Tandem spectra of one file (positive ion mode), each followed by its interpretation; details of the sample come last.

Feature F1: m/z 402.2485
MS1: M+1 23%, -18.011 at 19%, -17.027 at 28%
- dominant, above 25% of base peak: 95.0853 [C7H11+] 97.0647 [C6H9O+] 99.0440 [C5H7O2+] 101.0596 [C5H9O2+] 111.0802 [C7H11O+] 113.0593 [C6H9O2+] 123.0801 123.1165 137.0960 [C9H13O+] 157.0857 [C8H13O3+]
Interpretation: Tentative composition C20H36NO7+. Estimated probability 0.76. Retention time: 129 s. Collision energy 32.

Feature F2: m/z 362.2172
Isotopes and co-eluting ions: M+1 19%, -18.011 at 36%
- dominant, above 25% of base peak: 97.0647 [C6H9O+] 99.0439 [C5H7O2+] 101.0596 [C5H9O2+] 111.0802 [C7H11O+] 113.0594 [C6H9O2+] 123.0800 157.0853 [C8H13O3+] 362.2155 [C17H32NO7+ precursor]
- intermediate, 5-25%: 69.0696 [C5H9+] 85.0647 [C5H9O+]
Interpretation: Tentative composition C17H32NO7+. Estimated probability 0.56. Retention time: 131 s. Collision energy 32.
Chance of each structure for C17H28O7 [M+NH4]+: Monic acid A, CC(=CC(=O)O)CC1OCC(CC2OC2C(C)C(C)O)C(O)C1O (0.22) | something else (0.78)

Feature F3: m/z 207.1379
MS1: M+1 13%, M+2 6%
- dominant, above 25% of base peak: 107.0855 [C8H11+ (C5H8O2 lost)] 119.0853 [C9H11+ (C4H8O2 lost)] 133.1008 [C10H13+ (C3H6O2 lost)] 137.0594 [C8H9O2+ (C5H10 lost)] 147.1168 [C11H15+ (C2H4O2 lost)] 149.0959 [C10H13O+ (C3H6O lost)] 149.1322 [C11H17+ (C2H2O2 lost)] 165.1271 [C11H17O+ (C2H2O lost)] 207.1374 [C13H19O2+ precursor]
- intermediate, 5-25%: 121.1010
Interpretation: Composition C13H19O2+; not identified further. Estimated probability 0.99. Retention time: 130 s. Collision energy 32.

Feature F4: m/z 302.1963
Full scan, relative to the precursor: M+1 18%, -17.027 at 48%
- dominant, above 25% of base peak: 95.0853 [C7H11+] 97.0647 [C6H9O+] 99.0440 [C5H7O2+] 101.0596 [C5H9O2+] 109.1010 [C8H13+ (C7H15NO5 lost)] 113.0595 [C6H9O2+ (C9H19NO3 lost)] 123.0802 149.1323 [C11H17+ (C4H11NO5 lost)] 169.0858 [C9H13O3+ (C6H15NO2 lost)] 285.1692 [C15H25O5+ (NH3 lost)]
Interpretation: Composition C15H28NO5+; not identified further. Estimated probability 0.97. Retention time: 130 s. Collision energy 32.

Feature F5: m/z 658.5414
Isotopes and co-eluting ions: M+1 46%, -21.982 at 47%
- dominant, above 25% of base peak: 313.2733 [C19H37O3+]
- intermediate, 5-25%: 57.0700 [C4H9+] 67.0542 [C5H7+] 81.0698 [C6H9+] 95.0854 [C7H11+] 97.0646 [C6H9O+] 99.0440 [C5H7O2+] 123.0803 311.2363 [C22H31O+] 623.5026 [C41H67O4+ (H2O + NH3 lost)]
Interpretation: diacylglycerol; DG 16:0_22:6; C41H68O5; [M+NH4]+. Retention time: 130 s. Collision energy 32.

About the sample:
Organism: Mus musculus
MS platform: Thermo Q Exactive HF hybrid Orbitrap
Run details: medium: standard chow diet; material: liver
Title: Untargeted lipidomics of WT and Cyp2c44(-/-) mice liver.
